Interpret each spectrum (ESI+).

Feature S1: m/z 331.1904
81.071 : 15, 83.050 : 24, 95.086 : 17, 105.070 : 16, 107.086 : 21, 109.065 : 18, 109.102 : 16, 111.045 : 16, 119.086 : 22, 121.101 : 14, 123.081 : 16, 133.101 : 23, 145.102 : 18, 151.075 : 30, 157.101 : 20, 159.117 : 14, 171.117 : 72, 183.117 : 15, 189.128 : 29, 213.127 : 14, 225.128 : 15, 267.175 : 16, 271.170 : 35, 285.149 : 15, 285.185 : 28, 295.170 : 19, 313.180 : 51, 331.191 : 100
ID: Composition C20H27O4+; not identified further. Observed at 9.1 min.
Assigned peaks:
331.191 = precursor
313.180 = C20H25O3+ (loss of H2O)
295.170 = C20H23O2+ (loss of 2 H2O)
285.185 = C19H25O2+ (loss of CH2O2)
285.149 = C18H21O3+ (loss of C2H6O)
271.170 = C18H23O2+ (loss of C2H4O2)
267.175 = C19H23O+ (loss of CH2O2 + H2O)
225.128 = C16H17O+ (loss of C4H10O3)
213.127 = C15H17O+ (loss of C5H10O3)
189.128 = C13H17O+ (loss of C7H10O3)
183.117 = C14H15+ (loss of C6H12O4)
171.117 = C13H15+ (loss of C7H12O4)
159.117 = C12H15+ (loss of C8H12O4)
157.101 = C12H13+ (loss of C8H14O4)
151.075 = C9H11O2+ (loss of C11H16O2)
123.081 = C8H11O+
121.101 = C9H13+
119.086 = C9H11+
111.045 = C6H7O2+
109.102 = C8H13+
109.065 = C7H9O+
107.086 = C8H11+
105.070 = C8H9+
95.086 = C7H11+
83.050 = C5H7O+
81.071 = C6H9+

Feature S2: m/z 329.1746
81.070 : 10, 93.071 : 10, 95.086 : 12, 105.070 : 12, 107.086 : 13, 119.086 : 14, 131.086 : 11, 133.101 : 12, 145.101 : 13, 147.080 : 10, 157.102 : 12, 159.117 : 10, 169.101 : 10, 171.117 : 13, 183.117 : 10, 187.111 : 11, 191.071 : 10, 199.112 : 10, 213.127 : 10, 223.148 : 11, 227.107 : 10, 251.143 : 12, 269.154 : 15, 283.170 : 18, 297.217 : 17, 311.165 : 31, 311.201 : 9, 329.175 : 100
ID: Composition C20H25O4+; not identified further. Observed at 9.1 min.
Assigned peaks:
329.175 = precursor
311.165 = C20H23O3+ (loss of H2O)
283.170 = C19H23O2+ (loss of CH2O2)
269.154 = C18H21O2+ (loss of C2H4O2)
251.143 = C18H19O+ (loss of C2H6O3)
227.107 = C15H15O2+ (loss of C5H10O2)
223.148 = C17H19+ (loss of C3H6O4)
213.127 = C15H17O+ (loss of C5H8O3)
199.112 = C14H15O+ (loss of C6H10O3)
191.071 = C11H11O3+ (loss of C9H14O)
183.117 = C14H15+ (loss of C6H10O4)
171.117 = C13H15+ (loss of C7H10O4)
169.101 = C13H13+ (loss of C7H12O4)
159.117 = C12H15+ (loss of C8H10O4)
157.102 = C12H13+ (loss of C8H12O4)
147.080 = C10H11O+ (loss of C10H14O3)
131.086 = C10H11+ (loss of C10H14O4)
119.086 = C9H11+
107.086 = C8H11+
105.070 = C8H9+
95.086 = C7H11+
93.071 = C7H9+
81.070 = C6H9+

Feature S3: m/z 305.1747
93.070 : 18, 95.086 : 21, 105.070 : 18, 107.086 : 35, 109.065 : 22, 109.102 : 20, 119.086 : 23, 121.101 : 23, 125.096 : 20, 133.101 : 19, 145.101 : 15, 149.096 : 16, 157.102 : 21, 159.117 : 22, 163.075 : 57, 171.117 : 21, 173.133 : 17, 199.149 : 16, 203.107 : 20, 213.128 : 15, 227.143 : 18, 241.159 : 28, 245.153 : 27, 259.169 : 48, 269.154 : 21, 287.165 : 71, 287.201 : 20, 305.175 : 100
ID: Composition C18H25O4+; not identified further. Observed at 9.1 min.
Assigned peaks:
305.175 = precursor
287.165 = C18H23O3+ (loss of H2O)
269.154 = C18H21O2+ (loss of 2 H2O)
241.159 = C17H21O+ (loss of CH2O2 + H2O)
227.143 = C16H19O+ (loss of C2H6O3)
213.128 = C15H17O+ (loss of C3H8O3)
203.107 = C13H15O2+ (loss of C5H10O2)
199.149 = C15H19+ (loss of C3H6O4)
173.133 = C13H17+ (loss of C5H8O4)
171.117 = C13H15+ (loss of C5H10O4)
163.075 = C10H11O2+ (loss of C8H14O2)
159.117 = C12H15+ (loss of C6H10O4)
157.102 = C12H13+ (loss of C6H12O4)
149.096 = C10H13O+ (loss of C8H12O3)
125.096 = C8H13O+ (loss of C10H12O3)
121.101 = C9H13+ (loss of C9H12O4)
119.086 = C9H11+ (loss of C9H14O4)
109.102 = C8H13+ (loss of C10H12O4)
109.065 = C7H9O+ (loss of C11H16O3)
107.086 = C8H11+ (loss of C10H14O4)
105.070 = C8H9+
95.086 = C7H11+
93.070 = C7H9+

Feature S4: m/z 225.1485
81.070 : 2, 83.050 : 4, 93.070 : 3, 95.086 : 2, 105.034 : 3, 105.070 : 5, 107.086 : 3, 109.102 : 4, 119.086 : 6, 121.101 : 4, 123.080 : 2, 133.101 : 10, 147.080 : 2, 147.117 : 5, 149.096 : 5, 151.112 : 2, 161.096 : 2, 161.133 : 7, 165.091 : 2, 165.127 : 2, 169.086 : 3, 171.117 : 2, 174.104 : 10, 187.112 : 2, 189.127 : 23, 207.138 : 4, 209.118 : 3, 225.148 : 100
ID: Ion C13H21O3+, likely [M+H]+ of C13H20O3; structure open. Observed at 9.1 min.
Assigned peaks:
225.148 = precursor
209.118 = C12H17O3+ (loss of CH4)
207.138 = C13H19O2+ (loss of H2O)
189.127 = C13H17O+ (loss of 2 H2O)
174.104 = C12H14O+•
171.117 = C13H15+ (loss of 3 H2O)
169.086 = C9H13O3+ (loss of C4H8)
165.127 = C11H17O+ (loss of C2H4O2)
165.091 = C10H13O2+ (loss of C3H8O)
161.133 = C12H17+ (loss of CH2O2 + H2O)
161.096 = C11H13O+ (loss of C2H8O2)
151.112 = C10H15O+ (loss of C3H6O2)
149.096 = C10H13O+ (loss of C3H8O2)
147.117 = C11H15+ (loss of C2H6O3)
147.080 = C10H11O+ (loss of C3H10O2)
123.080 = C8H11O+ (loss of C5H10O2)
121.101 = C9H13+ (loss of C4H8O3)
119.086 = C9H11+ (loss of C4H10O3)
109.102 = C8H13+ (loss of C5H8O3)
107.086 = C8H11+ (loss of C5H10O3)
105.070 = C8H9+ (loss of C5H12O3)
105.034 = C7H5O+ (loss of C6H16O2)
95.086 = C7H11+ (loss of C6H10O3)
93.070 = C7H9+ (loss of C6H12O3)
83.050 = C5H7O+ (loss of C8H14O2)
81.070 = C6H9+ (loss of C7H12O3)

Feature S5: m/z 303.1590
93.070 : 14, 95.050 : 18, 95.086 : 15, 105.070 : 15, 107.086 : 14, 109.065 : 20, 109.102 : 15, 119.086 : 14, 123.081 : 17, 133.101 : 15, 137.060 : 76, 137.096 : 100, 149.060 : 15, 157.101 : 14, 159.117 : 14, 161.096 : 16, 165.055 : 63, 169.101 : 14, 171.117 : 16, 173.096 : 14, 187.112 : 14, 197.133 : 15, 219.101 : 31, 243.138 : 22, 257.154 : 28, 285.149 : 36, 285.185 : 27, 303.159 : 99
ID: Composition C18H23O4+; not identified further. Observed at 9.2 min.
Assigned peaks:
303.159 = precursor
285.149 = C18H21O3+ (loss of H2O)
257.154 = C17H21O2+ (loss of CH2O2)
243.138 = C16H19O2+ (loss of C2H4O2)
219.101 = C13H15O3+ (loss of C5H8O)
197.133 = C15H17+ (loss of C3H6O4)
187.112 = C13H15O+ (loss of C5H8O3)
173.096 = C12H13O+ (loss of C6H10O3)
171.117 = C13H15+ (loss of C5H8O4)
169.101 = C13H13+ (loss of C5H10O4)
165.055 = C9H9O3+ (loss of C9H14O)
161.096 = C11H13O+ (loss of C7H10O3)
159.117 = C12H15+ (loss of C6H8O4)
157.101 = C12H13+ (loss of C6H10O4)
149.060 = C9H9O2+ (loss of C9H14O2)
137.096 = C9H13O+ (loss of C9H10O3)
137.060 = C8H9O2+ (loss of C10H14O2)
123.081 = C8H11O+ (loss of C10H12O3)
119.086 = C9H11+ (loss of C9H12O4)
109.102 = C8H13+ (loss of C10H10O4)
109.065 = C7H9O+ (loss of C11H14O3)
107.086 = C8H11+ (loss of C10H12O4)
105.070 = C8H9+ (loss of C10H14O4)
95.086 = C7H11+
95.050 = C6H7O+
93.070 = C7H9+

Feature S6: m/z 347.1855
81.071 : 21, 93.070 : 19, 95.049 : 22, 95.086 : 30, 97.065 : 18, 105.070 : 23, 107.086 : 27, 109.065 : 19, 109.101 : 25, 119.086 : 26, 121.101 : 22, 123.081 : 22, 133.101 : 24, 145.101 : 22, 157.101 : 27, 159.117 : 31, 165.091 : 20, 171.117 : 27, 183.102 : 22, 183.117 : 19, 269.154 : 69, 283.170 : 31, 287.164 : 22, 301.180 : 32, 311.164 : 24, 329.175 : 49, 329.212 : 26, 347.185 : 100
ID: Composition C20H27O5+; not identified further. Observed at 9.2 min.
Assigned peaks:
347.185 = precursor
329.175 = C20H25O4+ (loss of H2O)
301.180 = C19H25O3+ (loss of CH2O2)
287.164 = C18H23O3+ (loss of C2H4O2)
283.170 = C19H23O2+ (loss of CH2O2 + H2O)
269.154 = C18H21O2+ (loss of C2H6O3)
183.117 = C14H15+ (loss of C6H12O5)
183.102 = C10H15O3+ (loss of C10H12O2)
171.117 = C13H15+ (loss of C7H12O5)
165.091 = C10H13O2+ (loss of C10H14O3)
159.117 = C12H15+ (loss of C8H12O5)
157.101 = C12H13+ (loss of C8H14O5)
123.081 = C8H11O+
121.101 = C9H13+
119.086 = C9H11+
109.101 = C8H13+
109.065 = C7H9O+
107.086 = C8H11+
105.070 = C8H9+
97.065 = C6H9O+
95.086 = C7H11+
95.049 = C6H7O+
93.070 = C7H9+
81.071 = C6H9+

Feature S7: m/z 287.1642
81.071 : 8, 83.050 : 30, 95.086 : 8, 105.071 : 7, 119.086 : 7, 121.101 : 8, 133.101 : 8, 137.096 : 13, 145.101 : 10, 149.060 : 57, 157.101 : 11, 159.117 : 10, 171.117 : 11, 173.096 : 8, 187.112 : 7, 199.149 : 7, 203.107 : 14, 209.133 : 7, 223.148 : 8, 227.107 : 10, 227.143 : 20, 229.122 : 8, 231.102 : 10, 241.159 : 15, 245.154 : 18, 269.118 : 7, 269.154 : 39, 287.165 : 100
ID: Composition C18H23O3+; not identified further. Observed at 9.2 min.
Assigned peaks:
287.165 = precursor
269.154 = C18H21O2+ (loss of H2O)
245.154 = C16H21O2+ (loss of C2H2O)
241.159 = C17H21O+ (loss of CH2O2)
231.102 = C14H15O3+ (loss of C4H8)
229.122 = C15H17O2+ (loss of C3H6O)
227.143 = C16H19O+ (loss of C2H4O2)
227.107 = C15H15O2+ (loss of C3H8O)
223.148 = C17H19+ (loss of CH2O2 + H2O)
209.133 = C16H17+ (loss of C2H6O3)
203.107 = C13H15O2+ (loss of C5H8O)
199.149 = C15H19+ (loss of C3H4O3)
187.112 = C13H15O+ (loss of C5H8O2)
173.096 = C12H13O+ (loss of C6H10O2)
171.117 = C13H15+ (loss of C5H8O3)
159.117 = C12H15+ (loss of C6H8O3)
157.101 = C12H13+ (loss of C6H10O3)
149.060 = C9H9O2+ (loss of C9H14O)
137.096 = C9H13O+ (loss of C9H10O2)
121.101 = C9H13+ (loss of C9H10O3)
119.086 = C9H11+ (loss of C9H12O3)
105.071 = C8H9+ (loss of C10H14O3)
95.086 = C7H11+ (loss of C11H12O3)
83.050 = C5H7O+
81.071 = C6H9+

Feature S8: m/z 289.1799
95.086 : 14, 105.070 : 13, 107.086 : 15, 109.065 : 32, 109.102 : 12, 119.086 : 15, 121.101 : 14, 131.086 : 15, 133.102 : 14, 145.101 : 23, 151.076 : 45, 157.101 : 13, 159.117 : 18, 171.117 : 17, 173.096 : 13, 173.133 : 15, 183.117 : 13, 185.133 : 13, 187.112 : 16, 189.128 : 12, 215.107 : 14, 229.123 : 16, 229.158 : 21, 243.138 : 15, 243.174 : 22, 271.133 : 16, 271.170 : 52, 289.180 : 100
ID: Composition C18H25O3+; not identified further. Observed at 9.3 min.
Assigned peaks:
289.180 = precursor
271.170 = C18H23O2+ (loss of H2O)
243.174 = C17H23O+ (loss of CH2O2)
243.138 = C16H19O2+ (loss of C2H6O)
229.123 = C15H17O2+ (loss of C3H8O)
215.107 = C14H15O2+ (loss of C4H10O)
189.128 = C13H17O+ (loss of C5H8O2)
187.112 = C13H15O+ (loss of C5H10O2)
185.133 = C14H17+ (loss of C4H8O3)
183.117 = C14H15+ (loss of C4H10O3)
173.133 = C13H17+ (loss of C5H8O3)
173.096 = C12H13O+ (loss of C6H12O2)
171.117 = C13H15+ (loss of C5H10O3)
159.117 = C12H15+ (loss of C6H10O3)
157.101 = C12H13+ (loss of C6H12O3)
151.076 = C9H11O2+ (loss of C9H14O)
131.086 = C10H11+ (loss of C8H14O3)
121.101 = C9H13+ (loss of C9H12O3)
119.086 = C9H11+ (loss of C9H14O3)
109.102 = C8H13+ (loss of C10H12O3)
109.065 = C7H9O+ (loss of C11H16O2)
107.086 = C8H11+ (loss of C10H14O3)
105.070 = C8H9+ (loss of C10H16O3)
95.086 = C7H11+ (loss of C11H14O3)

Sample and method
Source given for the study: environmental samples
MS platform: Q Exactive
Preparation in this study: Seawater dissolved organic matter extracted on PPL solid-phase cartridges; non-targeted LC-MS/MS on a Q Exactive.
Extract: PPL solid-phase extraction
Setting: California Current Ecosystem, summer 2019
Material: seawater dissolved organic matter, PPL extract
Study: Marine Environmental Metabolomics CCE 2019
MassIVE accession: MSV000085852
